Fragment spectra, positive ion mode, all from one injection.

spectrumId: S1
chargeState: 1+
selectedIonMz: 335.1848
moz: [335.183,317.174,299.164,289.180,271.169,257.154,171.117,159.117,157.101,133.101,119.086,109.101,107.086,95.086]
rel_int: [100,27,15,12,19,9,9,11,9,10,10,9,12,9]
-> Unknown. RT = 7.5 min

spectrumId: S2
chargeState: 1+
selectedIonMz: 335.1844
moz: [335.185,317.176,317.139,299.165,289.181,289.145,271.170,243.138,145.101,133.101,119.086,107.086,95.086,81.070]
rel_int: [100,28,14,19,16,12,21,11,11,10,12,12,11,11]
label: ["precursor","C19H25O4+",null,"C19H23O3+","C18H25O3+","C17H21O4+","C18H23O2+","C16H19O2+","C11H13+",null,"C9H11+","C8H11+","C7H11+","C6H9+"]
-> The ion is C19H27O5+. RT = 7.1 min

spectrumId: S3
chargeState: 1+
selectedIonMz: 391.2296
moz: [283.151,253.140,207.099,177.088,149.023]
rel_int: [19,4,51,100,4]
label: [null,"C9H21N2O6+",null,"C7H9N6+",null]
-> [M+H]+ of Hexa(methoxymethyl)melamine (C15H30N6O6); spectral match. COCN(COC)c1nc(N(COC)COC)nc(N(COC)COC)n1. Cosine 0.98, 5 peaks. RT = 7.0 min

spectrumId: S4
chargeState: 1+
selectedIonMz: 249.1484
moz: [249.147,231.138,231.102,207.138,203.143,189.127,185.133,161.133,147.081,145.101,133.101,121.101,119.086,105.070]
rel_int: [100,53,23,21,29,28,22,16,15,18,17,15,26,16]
label: ["precursor","C15H19O2+",null,null,"C14H19O+","C13H17O+","C14H17+","C12H17+","C10H11O+","C11H13+",null,null,"C9H11+","C8H9+"]
-> Tentative: parthenolide (C15H20O3, [M+H]+), C1=C(C)CCC2C(=C)C(=O)OC2C2OC2(C)CC1, or a close isomer. Ambiguous: Damsin (C=C1C(=O)OC2C1CCC(C)C1CCC(=O)C12C) fits too. Class: Prenol lipids. RT = 7.2 min

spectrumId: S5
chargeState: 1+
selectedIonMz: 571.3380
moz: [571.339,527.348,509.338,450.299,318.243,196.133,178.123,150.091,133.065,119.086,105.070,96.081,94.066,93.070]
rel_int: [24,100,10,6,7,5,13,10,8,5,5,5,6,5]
label: ["precursor","C31H47N2O5+","C31H45N2O4+",null,"C20H32NO2+","C11H18NO2+","C11H16NO+","C9H12NO+","C9H9O+","C9H11+","C8H9+","C6H10N+","C6H8N+","C7H9+"]
-> Likely formula C32H46N2O7 ([M+H]+, ion C32H47N2O7+). RT = 6.8 min

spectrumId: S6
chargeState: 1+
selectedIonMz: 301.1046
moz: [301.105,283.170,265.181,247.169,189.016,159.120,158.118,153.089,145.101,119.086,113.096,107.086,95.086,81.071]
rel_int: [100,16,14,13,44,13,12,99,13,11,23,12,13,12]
label: ["precursor",null,null,null,"C8H6NaO4+",null,null,"C7H14NaO2+","C11H13+","C9H11+","C7H13O+","C8H11+","C7H11+","C6H9+"]
-> Likely formula C15H18O5 ([M+Na]+, ion C15H18NaO5+). Class: Benzene and substituted derivatives. RT = 7.2 min

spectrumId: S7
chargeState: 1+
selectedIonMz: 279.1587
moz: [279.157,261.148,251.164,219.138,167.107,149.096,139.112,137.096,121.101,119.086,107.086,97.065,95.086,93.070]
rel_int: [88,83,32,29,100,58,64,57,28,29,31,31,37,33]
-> No confident match or formula. RT = 6.9 min

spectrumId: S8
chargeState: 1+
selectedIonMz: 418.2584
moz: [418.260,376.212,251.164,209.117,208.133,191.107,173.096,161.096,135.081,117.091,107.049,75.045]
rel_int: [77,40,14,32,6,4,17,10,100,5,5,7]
label: ["precursor","C21H30NO5+","C15H23O3+","C12H17O3+","C12H18NO2+","C12H15O2+","C12H13O+","C11H13O+","C9H11O+","C6H13O2+","C7H7O+","C3H7O2+"]
-> The ion is C24H36NO5+. Class: Benzene and substituted derivatives. RT = 7.4 min

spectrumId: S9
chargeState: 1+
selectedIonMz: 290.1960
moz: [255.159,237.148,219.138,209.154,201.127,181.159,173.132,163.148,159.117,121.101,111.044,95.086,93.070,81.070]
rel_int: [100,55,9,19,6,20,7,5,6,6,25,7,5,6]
label: ["C14H23O4+","C14H21O3+","C14H19O2+","C13H21O2+","C14H17O+","C12H21O+","C13H17+","C12H19+",null,null,"C6H7O2+","C7H11+","C7H9+",null]
-> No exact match. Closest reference: 4-Oxododecanedioic acid, O=C(O)CCCCCCCC(=O)CCC(=O)O ([M+NH4]+ 262.1649), shifted by +28.0313 (+C2H4). Ion C14H28NO5+, neutral C14H24O5. The formula is firmer than the structure. RT = 7.4 min

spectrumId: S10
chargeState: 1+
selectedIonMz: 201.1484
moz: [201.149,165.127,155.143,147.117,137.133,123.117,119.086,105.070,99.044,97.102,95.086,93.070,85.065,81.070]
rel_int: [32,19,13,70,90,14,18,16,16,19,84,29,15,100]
label: ["precursor","C11H17O+","C10H19O+","C11H15+","C10H17+","C9H15+","C9H11+","C8H9+",null,"C7H13+","C7H11+","C7H9+","C5H9O+","C6H9+"]
-> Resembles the [M+H-H2O]+ spectrum of Brassylic acid (O=C(O)CCCCCCCCCCCC(=O)O, m/z 227.1642); the precursor differs by -C2H2. Ion formula C11H21O3+. The scaffold is a hypothesis. RT = 7.4 min

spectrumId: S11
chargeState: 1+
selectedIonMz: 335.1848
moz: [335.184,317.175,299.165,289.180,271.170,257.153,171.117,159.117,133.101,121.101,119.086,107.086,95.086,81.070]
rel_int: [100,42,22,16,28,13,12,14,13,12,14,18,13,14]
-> Unassigned. RT = 7.4 min

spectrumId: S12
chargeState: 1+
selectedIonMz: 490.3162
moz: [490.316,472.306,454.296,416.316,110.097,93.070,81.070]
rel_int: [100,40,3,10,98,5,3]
label: ["precursor","C28H42NO5+",null,"C26H42NO3+","C7H12N+","C7H9+",null]
-> The ion is C28H44NO6+. RT = 7.1 min

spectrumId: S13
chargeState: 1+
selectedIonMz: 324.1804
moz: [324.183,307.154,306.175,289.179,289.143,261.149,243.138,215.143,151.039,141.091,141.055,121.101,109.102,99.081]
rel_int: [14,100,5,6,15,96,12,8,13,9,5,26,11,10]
label: ["precursor","C17H23O5+",null,null,"C17H21O4+","C16H21O3+","C16H19O2+","C15H19O+","C8H7O3+","C8H13O2+","C7H9O3+",null,"C8H13+","C6H11O+"]
-> Likely formula C17H22O5 ([M+NH4]+, ion C17H26NO5+). RT = 6.8 min

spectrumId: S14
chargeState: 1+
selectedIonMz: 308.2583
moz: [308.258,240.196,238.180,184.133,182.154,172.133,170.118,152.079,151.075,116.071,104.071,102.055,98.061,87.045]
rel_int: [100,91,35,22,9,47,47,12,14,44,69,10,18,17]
label: ["precursor","C14H26NO2+","C14H24NO2+","C10H18NO2+","C11H20NO+","C9H18NO2+","C9H16NO2+",null,"C9H11O2+","C5H10NO2+","C4H10NO2+","C4H8NO2+","C5H8NO+","C4H7O2+"]
-> Ion formula probably C19H34NO2+. RT = 7.1 min

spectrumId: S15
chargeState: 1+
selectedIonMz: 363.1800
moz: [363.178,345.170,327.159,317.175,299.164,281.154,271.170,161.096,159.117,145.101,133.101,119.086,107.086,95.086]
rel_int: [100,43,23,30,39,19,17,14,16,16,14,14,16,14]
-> Unassigned. RT = 7.4 min

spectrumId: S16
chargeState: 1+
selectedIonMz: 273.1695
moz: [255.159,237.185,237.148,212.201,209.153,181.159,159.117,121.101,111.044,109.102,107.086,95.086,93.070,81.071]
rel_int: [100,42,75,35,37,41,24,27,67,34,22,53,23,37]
label: ["C14H23O4+",null,"C14H21O3+",null,"C13H21O2+","C12H21O+","C12H15+",null,"C6H7O2+","C8H13+","C8H11+","C7H11+","C7H9+","C6H9+"]
-> Likely formula C14H24O5 ([M+H]+, ion C14H25O5+). RT = 7.4 min

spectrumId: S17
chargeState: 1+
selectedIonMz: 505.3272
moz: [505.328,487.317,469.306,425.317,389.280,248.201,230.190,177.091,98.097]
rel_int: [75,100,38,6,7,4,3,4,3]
label: ["precursor","C28H43N2O5+","C28H41N2O4+","C27H41N2O2+","C23H37N2O3+","C16H26NO+",null,"C11H13O2+",null]
-> The ion is C28H45N2O6+. RT = 7.4 min

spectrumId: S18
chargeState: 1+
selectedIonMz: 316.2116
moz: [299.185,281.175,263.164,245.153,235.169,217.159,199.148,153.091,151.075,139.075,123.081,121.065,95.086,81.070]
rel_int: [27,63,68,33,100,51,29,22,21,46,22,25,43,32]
label: ["C16H27O5+","C16H25O4+","C16H23O3+","C16H21O2+","C15H23O2+","C15H21O+","C15H19+","C9H13O2+","C9H11O2+","C8H11O2+","C8H11O+","C8H9O+","C7H11+","C6H9+"]
-> Likely formula C16H26O5 ([M+NH4]+, ion C16H30NO5+). RT = 7.2 min

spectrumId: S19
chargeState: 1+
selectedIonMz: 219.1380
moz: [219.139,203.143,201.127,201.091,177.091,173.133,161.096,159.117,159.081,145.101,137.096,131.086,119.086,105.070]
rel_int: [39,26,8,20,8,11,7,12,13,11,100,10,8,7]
label: ["precursor",null,"C14H17O+",null,"C11H13O2+","C13H17+","C11H13O+","C12H15+","C11H11O+","C11H13+","C9H13O+","C10H11+","C9H11+","C8H9+"]
-> The ion is C14H19O2+. RT = 6.9 min

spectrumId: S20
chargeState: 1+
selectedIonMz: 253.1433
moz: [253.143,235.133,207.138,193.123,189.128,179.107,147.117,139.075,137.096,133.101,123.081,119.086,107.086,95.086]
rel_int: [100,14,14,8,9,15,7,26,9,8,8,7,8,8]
label: ["precursor","C14H19O3+","C13H19O2+","C12H17O2+","C13H17O+","C11H15O2+","C11H15+","C8H11O2+","C9H13O+",null,"C8H11O+","C9H11+","C8H11+","C7H11+"]
-> Level 3: related to the [M+H-H2O]+ ion of artemisinin, CC1CCC2C(C)C(=O)OC3OC4(C)CCC1C32OO4, with -C (-12.0000 Da). Ion formula C14H21O4+. The link is tentative. RT = 7.2 min

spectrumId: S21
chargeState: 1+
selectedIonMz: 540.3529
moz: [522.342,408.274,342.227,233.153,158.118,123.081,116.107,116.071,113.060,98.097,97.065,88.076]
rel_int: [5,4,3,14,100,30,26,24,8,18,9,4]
label: ["C29H48NO7+",null,null,"C15H21O2+","C8H16NO2+","C8H11O+","C6H14NO+","C5H10NO2+","C6H9O2+","C6H12N+","C6H9O+",null]
-> Likely formula C29H49NO8 ([M+H]+, ion C29H50NO8+). Class: Organooxygen compounds. RT = 7.0 min.
Candidates, with the chance of each: Erythralosamine, CCC1OC(=O)C(C)C(O)C(C)C(OC2OC(C)CC(N(C)C)C2O)C2(C)CC(C)C3(OC1(C)C=C3C)O2 as [M+H]+ (14%); CCC1OC(=O)C(C)C(=O)C(C)C(OC2OC(C)CC(N(C)C)C2O)C(C)CC(C)C(=O)C(C)=CC1(C)O as [M+H]+ (12%); CCC(O)C(C)(O)C1OC(=O)C(C)C(O)C(C)C(OC2OC(C)CC(N(C)C)C2O)C2(C)CC(C)=C(O2)C1C as [M+H-H2O]+ (7%); not listed (67%)

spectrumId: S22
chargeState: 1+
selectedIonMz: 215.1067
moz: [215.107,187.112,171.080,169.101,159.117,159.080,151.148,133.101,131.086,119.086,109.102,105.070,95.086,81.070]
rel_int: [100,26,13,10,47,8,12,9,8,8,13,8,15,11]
label: ["precursor","C13H15O+","C12H11O+","C13H13+","C12H15+","C11H11O+",null,null,"C10H11+","C9H11+",null,"C8H9+","C7H11+","C6H9+"]
-> The ion is C14H15O2+. RT = 7.5 min

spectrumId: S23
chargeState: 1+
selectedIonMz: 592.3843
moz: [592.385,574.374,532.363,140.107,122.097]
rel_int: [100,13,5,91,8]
label: ["precursor","C33H52NO7+","C31H50NO6+","C8H14NO+","C8H12N+"]
-> The ion is C33H54NO8+. RT = 7.1 min

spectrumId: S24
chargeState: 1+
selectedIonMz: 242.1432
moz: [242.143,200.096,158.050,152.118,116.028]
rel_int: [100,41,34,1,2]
label: ["precursor","C7H14N5S+",null,"C8H14N3+","C3H6N3S+"]
-> C10H19N5S, seen as [M+H]+. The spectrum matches Prometryn, CSc1nc(NC(C)C)nc(NC(C)C)n1 (MSI level 2). Compound class: Triazines. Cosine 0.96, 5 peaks. RT = 7.3 min

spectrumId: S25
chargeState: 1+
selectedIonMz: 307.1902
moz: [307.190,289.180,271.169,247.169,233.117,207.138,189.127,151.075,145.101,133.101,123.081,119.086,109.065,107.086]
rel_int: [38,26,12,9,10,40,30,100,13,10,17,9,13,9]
label: ["precursor","C18H25O3+","C18H23O2+","C16H23O2+","C14H17O3+","C13H19O2+","C13H17O+","C9H11O2+","C11H13+",null,"C8H11O+","C9H11+","C7H9O+","C8H11+"]
-> The ion is C18H27O4+. RT = 7.1 min

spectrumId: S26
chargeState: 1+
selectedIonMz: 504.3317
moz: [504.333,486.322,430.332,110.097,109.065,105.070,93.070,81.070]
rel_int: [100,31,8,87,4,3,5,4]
label: ["precursor","C29H44NO5+","C27H44NO3+","C7H12N+","C7H9O+",null,"C7H9+","C6H9+"]
-> The ion is C29H46NO6+. RT = 7.2 min

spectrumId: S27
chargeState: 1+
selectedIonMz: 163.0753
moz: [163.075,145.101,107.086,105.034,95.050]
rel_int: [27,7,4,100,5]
label: ["precursor",null,null,"C7H5O+","C6H7O+"]
-> The ion is C10H11O2+. RT = 7.5 min

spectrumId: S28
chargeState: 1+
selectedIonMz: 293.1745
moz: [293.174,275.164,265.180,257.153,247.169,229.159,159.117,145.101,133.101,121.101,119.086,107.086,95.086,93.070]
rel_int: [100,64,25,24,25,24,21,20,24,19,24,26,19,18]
label: ["precursor","C17H23O3+","C16H25O3+","C17H21O2+","C16H23O2+","C16H21O+","C12H15+","C11H13+",null,null,"C9H11+","C8H11+","C7H11+","C7H9+"]
-> The ion is C17H25O4+. RT = 7.3 min

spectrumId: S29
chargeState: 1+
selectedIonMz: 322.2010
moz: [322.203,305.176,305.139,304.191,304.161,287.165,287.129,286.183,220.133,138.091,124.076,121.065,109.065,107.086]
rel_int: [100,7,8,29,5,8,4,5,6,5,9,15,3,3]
label: ["precursor","C18H25O4+",null,"C18H26NO3+",null,"C18H23O3+",null,null,"C13H18NO2+","C8H12NO+","C7H10NO+","C8H9O+","C7H9O+","C8H11+"]
-> The ion is C18H28NO4+. RT = 7.0 min

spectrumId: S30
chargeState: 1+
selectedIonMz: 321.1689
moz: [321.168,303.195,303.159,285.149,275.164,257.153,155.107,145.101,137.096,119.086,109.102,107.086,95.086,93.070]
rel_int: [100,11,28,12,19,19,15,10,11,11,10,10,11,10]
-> No annotation. RT = 7.5 min

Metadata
Source given for the study: environmental samples
Acquired on: Q Exactive
Storage ph: 7
Setting: coastal seawater pier
Time: 20 h
Dose: 100 ng
Material: seawater extracted on PPL resin
Treatment: xenobiotic mix spike
Project: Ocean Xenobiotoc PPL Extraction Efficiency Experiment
Keywords: DOM, Xenobiotics, PPL Solid Phase Extraction, Extraction Efficiency, Non-Targeted Screening
Accession: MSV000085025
